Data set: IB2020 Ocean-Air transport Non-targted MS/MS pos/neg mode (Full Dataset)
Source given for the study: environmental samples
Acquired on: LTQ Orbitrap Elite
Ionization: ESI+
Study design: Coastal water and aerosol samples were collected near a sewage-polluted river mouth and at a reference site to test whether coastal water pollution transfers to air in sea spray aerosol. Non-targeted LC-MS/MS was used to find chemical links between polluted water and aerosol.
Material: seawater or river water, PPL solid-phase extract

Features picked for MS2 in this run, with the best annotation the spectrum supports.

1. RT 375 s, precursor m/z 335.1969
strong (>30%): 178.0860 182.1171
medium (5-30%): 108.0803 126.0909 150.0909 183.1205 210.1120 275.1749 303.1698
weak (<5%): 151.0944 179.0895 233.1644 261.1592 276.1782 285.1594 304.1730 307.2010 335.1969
The ion is C18H27N2O4+. (p = 0.97).
Peaks:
- 108.0803: C7H10N+
- 126.0909: C7H12NO+
- 150.0909: C9H12NO+ loss of C9H15NO3
- 178.0860: C10H12NO2+ loss of C8H15NO2
- 182.1171: C10H16NO2+ loss of C8H11NO2
- 210.1120: C11H16NO3+ loss of C7H11NO
- 275.1749: C16H23N2O2+ loss of C2H4O2
- 303.1698: C17H23N2O3+ loss of CH4O
- 335.1969: C18H27N2O4+ precursor

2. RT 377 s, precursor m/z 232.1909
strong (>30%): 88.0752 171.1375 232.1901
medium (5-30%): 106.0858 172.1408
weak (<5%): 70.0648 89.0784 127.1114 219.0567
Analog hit: Lauryl diethanolamide | CCCCCCCCCCCC(=O)N(CCO)CCO | [M+H]+ | delta -56.0626 | -C4H8. Likely C12H25NO3, observed as [M+H]+. Reads as C4H8 fewer (shorter chain). The formula is firmer than the structure.
Peaks:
- 70.0648: C4H8N+ loss of C8H18O3
- 88.0752: C4H10NO+ loss of C8H16O2
- 106.0858: C4H12NO2+ loss of C8H14O
- 127.1114: C8H15O+ loss of C4H11NO2
- 171.1375: C10H19O2+ loss of C2H7NO
- 232.1901: C12H26NO3+ precursor

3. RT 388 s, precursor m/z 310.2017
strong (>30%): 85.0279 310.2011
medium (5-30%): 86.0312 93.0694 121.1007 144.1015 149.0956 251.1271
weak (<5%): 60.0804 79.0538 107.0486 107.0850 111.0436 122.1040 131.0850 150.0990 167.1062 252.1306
Lipid: CAR 10:3 (C17H27NO4, [M+H]+). Double-bond position and branching are not determined.
Peaks:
- 85.0279: C4H5O2+
- 93.0694: C7H9+
- 121.1007: C9H13+ loss of C8H15NO4
- 144.1015: C7H14NO2+ loss of C10H14O2
- 149.0956: C10H13O+ loss of C7H15NO3
- 251.1271: C14H19O4+ loss of C3H9N
- 310.2011: C17H28NO4+ precursor

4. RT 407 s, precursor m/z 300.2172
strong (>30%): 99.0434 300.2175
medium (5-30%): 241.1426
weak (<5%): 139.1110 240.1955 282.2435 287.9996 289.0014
The ion is C16H30NO4+. Likely class: Fatty Acyls. (p = 1.00).
Chance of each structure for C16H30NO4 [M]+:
- 0.24 [4-carboxy-3-[(E)-oct-2-enoyl]oxybutyl]-trimethylazanium, CCCCCC=CC(=O)OC(CC[N+](C)(C)C)CC(=O)O
- 0.76 other
Peaks:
- 99.0434: C5H7O2+
- 241.1426: C13H21O4+ loss of C3H9N
- 300.2175: C16H30NO4+ precursor

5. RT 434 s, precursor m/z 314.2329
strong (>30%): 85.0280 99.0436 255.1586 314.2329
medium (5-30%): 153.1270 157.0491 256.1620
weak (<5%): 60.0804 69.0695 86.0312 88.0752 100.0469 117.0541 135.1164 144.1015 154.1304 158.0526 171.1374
Lipid: CAR 10:1 (C17H31NO4, [M+H]+).
Peaks:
- 60.0804: C3H10N+
- 85.0280: C4H5O2+
- 99.0436: C5H7O2+
- 135.1164: C10H15+ loss of C7H17NO4
- 144.1015: C7H14NO2+ loss of C10H18O2
- 153.1270: C10H17O+ loss of C7H15NO3
- 157.0491: C7H9O4+ loss of C10H23N
- 171.1374: C10H19O2+ loss of C7H13NO2
- 255.1586: C14H23O4+ loss of C3H9N
- 314.2329: C17H32NO4+ precursor

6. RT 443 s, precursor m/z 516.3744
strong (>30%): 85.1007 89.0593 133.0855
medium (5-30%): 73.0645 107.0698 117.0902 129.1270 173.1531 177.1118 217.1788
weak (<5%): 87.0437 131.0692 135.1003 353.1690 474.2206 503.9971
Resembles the [M+NH4]+ spectrum of Polidocanol (CCCCCCCCCCCCOCCOCCOCCOCCOCCOCCOCCOCCOCCO, m/z 600.4681); the precursor differs by -C6H12. Ion C24H54NO10+, neutral C24H50O10. Suggests C6H12 fewer (shorter chain). The formula is firmer than the structure.
Peaks:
- 73.0645: C4H9O+
- 85.1007: C6H13+
- 87.0437: C4H7O2+
- 89.0593: C4H9O2+
- 107.0698: C4H11O3+
- 117.0902: C6H13O2+
- 129.1270: C8H17O+
- 131.0692: C6H11O3+
- 133.0855: C6H13O3+
- 135.1003: C6H15O3+
- 173.1531: C10H21O2+
- 177.1118: C8H17O4+
- 217.1788: C12H25O3+

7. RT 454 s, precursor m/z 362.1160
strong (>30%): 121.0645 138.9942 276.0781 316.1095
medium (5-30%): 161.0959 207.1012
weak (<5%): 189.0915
C19H20ClNO4, seen as [M+H]+. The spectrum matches bezafibrate, CC(C)(Oc1ccc(CCNC(=O)c2ccc(Cl)cc2)cc1)C(=O)O (MSI level 2). Class: Benzene and substituted derivatives.
Peaks:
- 121.0645: C8H9O+
- 138.9942: C7H4ClO+ (piece *C(=O)c1ccc(Cl)cc1)
- 161.0959: C11H13O+
- 207.1012: C12H15O3+ (piece *CCc1ccc(OC(C)(C)C(=O)O)cc1)
- 276.0781: C15H15ClNO2+ (piece *Oc1ccc(CCNC(=O)c2ccc(Cl)cc2)cc1)
- 316.1095: C18H19ClNO2+ loss of CH2O2

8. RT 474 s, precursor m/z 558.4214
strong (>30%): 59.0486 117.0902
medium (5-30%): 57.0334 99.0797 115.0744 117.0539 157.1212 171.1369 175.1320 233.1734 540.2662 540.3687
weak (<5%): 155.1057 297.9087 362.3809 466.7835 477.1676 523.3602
C27H56O10, seen as [M+NH4]+; assigned to PPG (9), CC(O)COC(C)COC(C)COC(C)COC(C)COC(C)COC(C)COC(C)COC(C)CO. Likely class: Organooxygen compounds. (p = 0.90).
Chance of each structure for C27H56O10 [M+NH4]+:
- 0.90 PPG (9), CC(O)COC(C)COC(C)COC(C)COC(C)COC(C)COC(C)COC(C)COC(C)CO
- 0.10 other
Peaks:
- 57.0334: C3H5O+
- 59.0486: C3H7O+
- 99.0797: C6H11O+
- 115.0744: C6H11O2+
- 117.0539: C5H9O3+
- 117.0902: C6H13O2+
- 157.1212: C9H17O2+
- 171.1369: C10H19O2+
- 175.1320: C9H19O3+
- 233.1734: C12H25O4+

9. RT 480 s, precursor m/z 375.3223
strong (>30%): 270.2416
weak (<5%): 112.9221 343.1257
The ion is C20H43N2O4+. Likely class: Fatty Acyls. (p = 0.93).
Peaks:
- 270.2416: C16H32NO2+ loss of C4H11NO2

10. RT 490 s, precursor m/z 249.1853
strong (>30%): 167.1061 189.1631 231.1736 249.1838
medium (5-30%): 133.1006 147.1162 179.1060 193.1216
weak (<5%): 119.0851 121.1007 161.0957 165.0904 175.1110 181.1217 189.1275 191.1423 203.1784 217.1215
Likely formula C16H24O2 ([M+H]+, ion C16H25O2+). (p = 0.91).
Peaks:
- 119.0851: C9H11+ loss of C7H14O2
- 121.1007: C9H13+ loss of C7H12O2
- 133.1006: C10H13+ loss of C6H12O2
- 147.1162: C11H15+ loss of C5H10O2
- 161.0957: C11H13O+ loss of C5H12O
- 165.0904: C10H13O2+ loss of C6H12
- 167.1061: C10H15O2+ loss of C6H10
- 175.1110: C12H15O+ loss of C4H10O
- 179.1060: C11H15O2+ loss of C5H10
- 181.1217: C11H17O2+ loss of C5H8
- 189.1275: C13H17O+ loss of C3H8O
- 189.1631: C14H21+ loss of C2H4O2
- 191.1423: C13H19O+ loss of C3H6O
- 193.1216: C12H17O2+ loss of C4H8
- 203.1784: C15H23+ loss of CH2O2
- 231.1736: C16H23O+ loss of H2O
- 249.1838: C16H25O2+ precursor

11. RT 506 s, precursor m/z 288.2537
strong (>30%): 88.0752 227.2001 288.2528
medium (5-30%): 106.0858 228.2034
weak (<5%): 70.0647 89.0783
[M+H]+ of C16H33NO3: Lauryl diethanolamide, CCCCCCCCCCCC(=O)N(CCO)CCO, or an isomer much like it. Likely class: Fatty Acyls. (p = 0.96).
Chance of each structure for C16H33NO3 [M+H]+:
- 0.15 Lauryl diethanolamide, CCCCCCCCCCCC(=O)N(CCO)CCO
- 0.85 other
Peaks:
- 70.0647: C4H8N+
- 88.0752: C4H10NO+
- 106.0858: C4H12NO2+ loss of C12H22O
- 227.2001: C14H27O2+ loss of C2H7NO
- 288.2528: C16H34NO3+ precursor

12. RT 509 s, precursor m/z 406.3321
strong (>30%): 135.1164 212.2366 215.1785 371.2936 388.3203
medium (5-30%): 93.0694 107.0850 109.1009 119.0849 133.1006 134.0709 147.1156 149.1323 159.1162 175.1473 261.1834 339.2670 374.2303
Likely formula C25H43NO3 ([M+H]+, ion C25H44NO3+). Likely class: Steroids and steroid derivatives. (p = 0.86).
Chance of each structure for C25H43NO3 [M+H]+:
- 0.11 COC(=O)CCC(C)C1CCC2C3CCC4CC(N)CCC4(C)C3CC(O)C12C (in silico)
- 0.04 COC(=O)CCC(C)C1CCC2C3C(O)CC4CC(N)CCC4(C)C3CCC12C
- 0.03 COC(=O)CCC(C)C1CCC2C3CCC4CC(O)CCC4(C)C3CC(N)C12C
- 0.82 other
Peaks:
- 93.0694: C7H9+
- 107.0850: C8H11+
- 109.1009: C8H13+
- 119.0849: C9H11+
- 133.1006: C10H13+
- 135.1164: C10H15+
- 147.1156: C11H15+
- 149.1323: C11H17+
- 159.1162: C12H15+
- 175.1473: C13H19+
- 212.2366: C14H30N+ loss of C11H14O3
- 215.1785: C16H23+ loss of C9H21NO3
- 261.1834: C17H25O2+ loss of C8H19NO
- 339.2670: C24H35O+ loss of CH9NO2
- 371.2936: C25H39O2+ loss of H2O + NH3
- 388.3203: C25H42NO2+ loss of H2O

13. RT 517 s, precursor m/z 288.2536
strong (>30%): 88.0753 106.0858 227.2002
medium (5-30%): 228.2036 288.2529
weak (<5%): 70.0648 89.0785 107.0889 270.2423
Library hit: Lauryl diethanolamide; C16H33NO3; [M+H]+; C(CCCCC)CCCCCC(=O)N(CCO)CCO. Chain isomers are possible. Compound class: Lipids and lipid-like molecules / Fatty Acyls.
Peaks:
- 70.0648: C4H8N+
- 88.0753: C4H10NO+
- 106.0858: C4H12NO2+ loss of C12H22O
- 227.2002: C14H27O2+ loss of C2H7NO
- 270.2423: C16H32NO2+ loss of H2O
- 288.2529: C16H34NO3+ precursor

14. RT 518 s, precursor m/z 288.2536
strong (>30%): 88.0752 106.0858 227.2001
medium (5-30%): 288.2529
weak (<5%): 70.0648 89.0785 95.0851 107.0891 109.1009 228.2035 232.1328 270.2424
Level 2: Lauryl diethanolamide | C16H33NO3 | [M+H]+ | CCCCCCCCCCCC(=O)N(CCO)CCO Branching and double-bond position are not determined by this spectrum. Compound class: Lipids and lipid-like molecules / Fatty Acyls.
Peaks:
- 70.0648: C4H8N+
- 88.0752: C4H10NO+
- 106.0858: C4H12NO2+ loss of C12H22O
- 227.2001: C14H27O2+ loss of C2H7NO
- 270.2424: C16H32NO2+ loss of H2O
- 288.2529: C16H34NO3+ precursor

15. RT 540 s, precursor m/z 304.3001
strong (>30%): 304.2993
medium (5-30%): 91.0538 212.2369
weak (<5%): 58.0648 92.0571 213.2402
[M]+ of C21H38N: Benzododecinium, CCCCCCCCCCCC[N+](C)(C)Cc1ccccc1, or an isomer much like it. Likely class: Benzene and substituted derivatives. (p = 0.93).
Chance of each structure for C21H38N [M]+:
- 0.93 Benzododecinium, CCCCCCCCCCCC[N+](C)(C)Cc1ccccc1
- 0.07 other
Peaks:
- 58.0648: C3H8N+
- 91.0538: C7H7+
- 212.2369: C14H30N+ loss of C7H8
- 304.2993: C21H38N+ precursor

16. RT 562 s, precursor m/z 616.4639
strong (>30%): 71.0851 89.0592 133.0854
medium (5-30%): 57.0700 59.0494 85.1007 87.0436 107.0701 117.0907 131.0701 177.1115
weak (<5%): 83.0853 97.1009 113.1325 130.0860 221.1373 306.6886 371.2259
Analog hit: Polidocanol | CCCCCCCCCCCCOCCOCCOCCOCCOCCOCCOCCOCCOCCO | [M+NH4]+ | delta +15.9949 | +O. Formula C30H62O11, [M+NH4]+. Reads as an extra oxygen (hydroxylated or oxidized form). Treat the relationship as a lead only.
Peaks:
- 57.0700: C4H9+
- 59.0494: C3H7O+
- 71.0851: C5H11+
- 83.0853: C6H11+
- 85.1007: C6H13+
- 87.0436: C4H7O2+
- 89.0592: C4H9O2+
- 97.1009: C7H13+
- 107.0701: C4H11O3+
- 113.1325: C8H17+
- 117.0907: C6H13O2+
- 131.0701: C6H11O3+
- 133.0854: C6H13O3+
- 177.1115: C8H17O4+
- 221.1373: C10H21O5+

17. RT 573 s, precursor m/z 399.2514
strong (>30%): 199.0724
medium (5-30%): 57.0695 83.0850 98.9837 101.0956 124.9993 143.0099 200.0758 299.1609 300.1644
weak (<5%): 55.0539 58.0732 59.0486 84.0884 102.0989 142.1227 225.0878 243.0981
Neutral formula C18H39O7P ([M+H]+); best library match Tri(butoxyethyl)phosphate, SMILES CCCCOCCOP(=O)(OCCOCCCC)OCCOCCCC. Compound class: Organic acids and derivatives > Organic phosphoric acids and derivatives.
Peaks:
- 57.0695: C4H9+
- 59.0486: C3H7O+
- 83.0850: C6H11+
- 98.9837: H4O4P+
- 101.0956: C6H13O+
- 124.9993: C2H6O4P+
- 143.0099: C2H8O5P+
- 199.0724: C6H16O5P+
- 225.0878: C8H18O5P+ loss of C10H22O2
- 243.0981: C8H20O6P+ loss of C10H20O
- 299.1609: C12H28O6P+ loss of C6H12O

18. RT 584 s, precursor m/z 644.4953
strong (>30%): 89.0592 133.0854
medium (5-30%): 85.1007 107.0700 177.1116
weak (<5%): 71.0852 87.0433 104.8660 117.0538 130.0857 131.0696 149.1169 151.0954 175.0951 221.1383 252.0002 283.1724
Likely formula C32H66O11 ([M+NH4]+, ion C32H70NO11+). Likely class: Organooxygen compounds. (p = 0.87).
Chance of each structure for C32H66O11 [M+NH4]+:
- 0.37 CCCCCCCCCCCCOCCOCCOCCOCCOCCOCCOCCOCCOCCOCCO
- 0.06 CC(C)CC(C)CC(CC(C)C)OCCOCCOCCOCCOCCOCCOCCOCCOCCOCCO
- 0.04 CCCCCCCCCCC(C)OCCOCCOCCOCCOCCOCCOCCOCCOCCOCCO (in silico)
- 0.53 other
Peaks:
- 71.0852: C5H11+
- 85.1007: C6H13+
- 87.0433: C4H7O2+
- 89.0592: C4H9O2+
- 107.0700: C4H11O3+
- 133.0854: C6H13O3+
- 177.1116: C8H17O4+

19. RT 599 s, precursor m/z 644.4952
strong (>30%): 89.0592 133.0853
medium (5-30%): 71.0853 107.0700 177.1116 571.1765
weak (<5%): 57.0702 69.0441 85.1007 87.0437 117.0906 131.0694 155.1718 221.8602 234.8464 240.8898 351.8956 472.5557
Likely formula C32H66O11 ([M+NH4]+, ion C32H70NO11+). Likely class: Organooxygen compounds. (p = 0.86).
Chance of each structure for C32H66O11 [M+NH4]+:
- 0.37 CCCCCCCCCCCCOCCOCCOCCOCCOCCOCCOCCOCCOCCOCCO
- 0.06 CC(C)CC(C)CC(CC(C)C)OCCOCCOCCOCCOCCOCCOCCOCCOCCOCCO
- 0.04 CCCCCCCCCCC(C)OCCOCCOCCOCCOCCOCCOCCOCCOCCOCCO (in silico)
- 0.53 other
Peaks:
- 71.0853: C5H11+
- 87.0437: C4H7O2+
- 89.0592: C4H9O2+
- 107.0700: C4H11O3+
- 133.0853: C6H13O3+
- 177.1116: C8H17O4+

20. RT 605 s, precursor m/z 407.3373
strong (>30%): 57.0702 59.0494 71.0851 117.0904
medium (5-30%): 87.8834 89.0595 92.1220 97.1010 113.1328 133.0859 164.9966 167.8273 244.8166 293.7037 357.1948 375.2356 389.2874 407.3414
Likely formula C22H46O6 ([M+H]+, ion C22H47O6+). Likely class: Organooxygen compounds. (p = 0.94).
Peaks:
- 57.0702: C4H9+
- 59.0494: C3H7O+
- 71.0851: C5H11+
- 97.1010: C7H13+
- 113.1328: C8H17+
- 117.0904: C6H13O2+

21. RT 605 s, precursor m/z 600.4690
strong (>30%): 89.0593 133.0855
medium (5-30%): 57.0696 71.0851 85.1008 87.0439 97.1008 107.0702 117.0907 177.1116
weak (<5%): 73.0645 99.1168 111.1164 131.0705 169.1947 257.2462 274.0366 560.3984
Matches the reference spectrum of Polidocanol. Formula C30H62O10, ion [M+NH4]+, structure CCCCCCCCCCCCOCCOCCOCCOCCOCCOCCOCCOCCOCCO. Chain, branch and double-bond positions are not determined. Class: Organooxygen compounds.
Peaks:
- 57.0696: C4H9+
- 71.0851: C5H11+
- 73.0645: C4H9O+
- 85.1008: C6H13+
- 89.0593: C4H9O2+
- 117.0907: C6H13O2+
- 133.0855: C6H13O3+
- 177.1116: C8H17O4+
- 257.2462: C16H33O2+

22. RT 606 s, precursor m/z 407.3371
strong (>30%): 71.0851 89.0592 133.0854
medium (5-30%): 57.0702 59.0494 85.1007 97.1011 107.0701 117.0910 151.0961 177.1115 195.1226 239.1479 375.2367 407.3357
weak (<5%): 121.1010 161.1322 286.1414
Level 3: C22H46O6 | [M+H]+ | Laureth-5 or isomer | CCCCCCCCCCCCOCCOCCOCCOCCOCCO The spectrum does not place double bonds or branches. Class: Organic oxygen compounds / Organooxygen compounds.
Peaks:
- 57.0702: C4H9+
- 71.0851: C5H11+
- 85.1007: C6H13+
- 97.1011: C7H13+
- 117.0910: C6H13O2+
- 151.0961: C6H15O4+
- 195.1226: C8H19O5+
- 239.1479: C10H23O6+ loss of C12H24
- 407.3357: C22H47O6+ precursor

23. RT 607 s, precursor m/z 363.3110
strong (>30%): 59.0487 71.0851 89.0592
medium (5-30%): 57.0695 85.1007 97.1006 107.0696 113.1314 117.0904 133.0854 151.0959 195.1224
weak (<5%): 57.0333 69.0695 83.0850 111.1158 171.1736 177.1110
Likely formula C20H42O5 ([M+H]+, ion C20H43O5+). Likely class: Organooxygen compounds. (p = 0.99).
Chance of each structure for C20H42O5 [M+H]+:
- 0.17 CCCCC(CC)COCC(C)OCC(C)OCC(C)OCC(C)O
- 0.14 CCCCCCCCOCC(C)OCC(C)OCC(C)OCC(C)O
- 0.07 3,6,9,12-Tetraoxatetracosan-1-ol, CCCCCCCCCCCCOCCOCCOCCOCCO
- 0.04 2-[2-[2-(2-octoxypropoxy)propoxy]propoxy]propan-1-ol, CCCCCCCCOC(C)COC(C)COC(C)COC(C)CO
- 0.03 CCCCC(CC)COC(C)COC(C)COC(C)COC(C)CO
- 0.55 other
Peaks:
- 57.0695: C4H9+
- 59.0487: C3H7O+
- 71.0851: C5H11+
- 83.0850: C6H11+
- 85.1007: C6H13+
- 97.1006: C7H13+
- 107.0696: C4H11O3+
- 113.1314: C8H17+
- 117.0904: C6H13O2+
- 151.0959: C6H15O4+
- 195.1224: C8H19O5+ loss of C12H24

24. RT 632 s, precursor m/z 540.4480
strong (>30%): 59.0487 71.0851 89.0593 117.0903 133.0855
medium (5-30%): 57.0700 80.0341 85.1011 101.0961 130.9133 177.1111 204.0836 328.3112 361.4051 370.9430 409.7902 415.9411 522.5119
Likely formula C28H58O8 ([M+NH4]+, ion C28H62NO8+). Likely class: Organooxygen compounds. (p = 0.95).
Chance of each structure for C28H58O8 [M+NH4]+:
- 0.30 CCCCCCCCCCCCCCOCCOCCOCCOCCOCCOCCOCCO
- 0.17 CCCCCCCCCCCCOCC(C)OCC(C)OCCOCCOCCOCCOCCO
- 0.53 other
Peaks:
- 57.0700: C4H9+
- 59.0487: C3H7O+
- 71.0851: C5H11+
- 85.1011: C6H13+
- 101.0961: C6H13O+
- 117.0903: C6H13O2+

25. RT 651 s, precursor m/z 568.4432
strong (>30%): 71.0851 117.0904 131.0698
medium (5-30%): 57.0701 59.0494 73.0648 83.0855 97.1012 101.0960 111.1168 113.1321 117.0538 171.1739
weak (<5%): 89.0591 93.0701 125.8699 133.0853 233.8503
Likely formula C29H58O9 ([M+NH4]+, ion C29H62NO9+). Likely class: Organooxygen compounds. (p = 0.98).
Peaks:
- 57.0701: C4H9+
- 59.0494: C3H7O+
- 71.0851: C5H11+
- 73.0648: C4H9O+
- 83.0855: C6H11+
- 97.1012: C7H13+
- 101.0960: C6H13O+
- 111.1168: C8H15+
- 113.1321: C8H17+
- 117.0538: C5H9O3+
- 117.0904: C6H13O2+
- 131.0698: C6H11O3+
- 171.1739: C11H23O+

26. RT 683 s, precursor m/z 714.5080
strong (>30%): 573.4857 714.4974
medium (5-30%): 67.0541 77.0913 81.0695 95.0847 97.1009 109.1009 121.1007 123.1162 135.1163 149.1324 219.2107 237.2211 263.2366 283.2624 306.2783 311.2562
Fragments are those of a phosphatidylethanolamine. Mass fits PE 34:3, C39H72NO8P, as [M+H]+.
Peaks:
- 67.0541: C5H7+
- 81.0695: C6H9+
- 95.0847: C7H11+
- 97.1009: C7H13+
- 109.1009: C8H13+
- 121.1007: C9H13+
- 123.1162: C9H15+
- 135.1163: C10H15+
- 149.1324: C11H17+
- 219.2107: C16H27+
- 237.2211: C16H29O+
- 263.2366: C18H31O+
- 283.2624: C18H35O2+
- 306.2783: C20H36NO+
- 311.2562: C19H35O3+
- 573.4857: C37H65O4+ loss of C2H8NO4P
- 714.4974: C39H73NO8P+ precursor

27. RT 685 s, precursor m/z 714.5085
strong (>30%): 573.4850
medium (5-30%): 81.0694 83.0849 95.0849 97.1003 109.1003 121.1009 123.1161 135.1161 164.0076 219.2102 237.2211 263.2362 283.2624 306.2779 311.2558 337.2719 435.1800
[M+H]+ of PE 34:3, C39H72NO8P (rule-based lipid annotation).
Peaks:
- 81.0694: C6H9+
- 83.0849: C6H11+
- 95.0849: C7H11+
- 97.1003: C7H13+
- 109.1003: C8H13+
- 121.1009: C9H13+
- 123.1161: C9H15+
- 135.1161: C10H15+
- 219.2102: C16H27+
- 237.2211: C16H29O+
- 263.2362: C18H31O+
- 283.2624: C18H35O2+
- 306.2779: C20H36NO+
- 337.2719: C21H37O3+
- 573.4850: C37H65O4+ loss of C2H8NO4P

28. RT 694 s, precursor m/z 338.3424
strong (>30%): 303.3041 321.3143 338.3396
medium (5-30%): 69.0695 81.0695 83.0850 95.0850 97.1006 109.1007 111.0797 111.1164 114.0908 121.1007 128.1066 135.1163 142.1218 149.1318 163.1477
Lipid FA 22:1 amide (C22H43NO, [M+H]+), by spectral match. Belongs to fatty acid amide.
Peaks:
- 81.0695: C6H9+
- 83.0850: C6H11+
- 95.0850: C7H11+
- 97.1006: C7H13+
- 109.1007: C8H13+
- 111.0797: C7H11O+
- 111.1164: C8H15+
- 114.0908: C6H12NO+
- 121.1007: C9H13+
- 128.1066: C7H14NO+
- 135.1163: C10H15+
- 142.1218: C8H16NO+ loss of C14H28
- 149.1318: C11H17+ loss of C11H27NO
- 163.1477: C12H19+ loss of C10H25NO
- 303.3041: C22H39+ loss of H2O + NH3
- 321.3143: C22H41O+ loss of NH3
- 338.3396: C22H44NO+ precursor

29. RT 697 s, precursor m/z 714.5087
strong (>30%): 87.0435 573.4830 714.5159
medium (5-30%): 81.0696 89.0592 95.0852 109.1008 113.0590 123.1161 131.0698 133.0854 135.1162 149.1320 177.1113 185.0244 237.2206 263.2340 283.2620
Fragments are those of a phosphatidylethanolamine. Mass fits PE 34:3, C39H72NO8P, as [M+H]+.
Peaks:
- 81.0696: C6H9+
- 87.0435: C4H7O2+
- 95.0852: C7H11+
- 109.1008: C8H13+
- 113.0590: C6H9O2+
- 123.1161: C9H15+
- 131.0698: C6H11O3+
- 135.1162: C10H15+
- 149.1320: C11H17+
- 237.2206: C16H29O+
- 283.2620: C18H35O2+
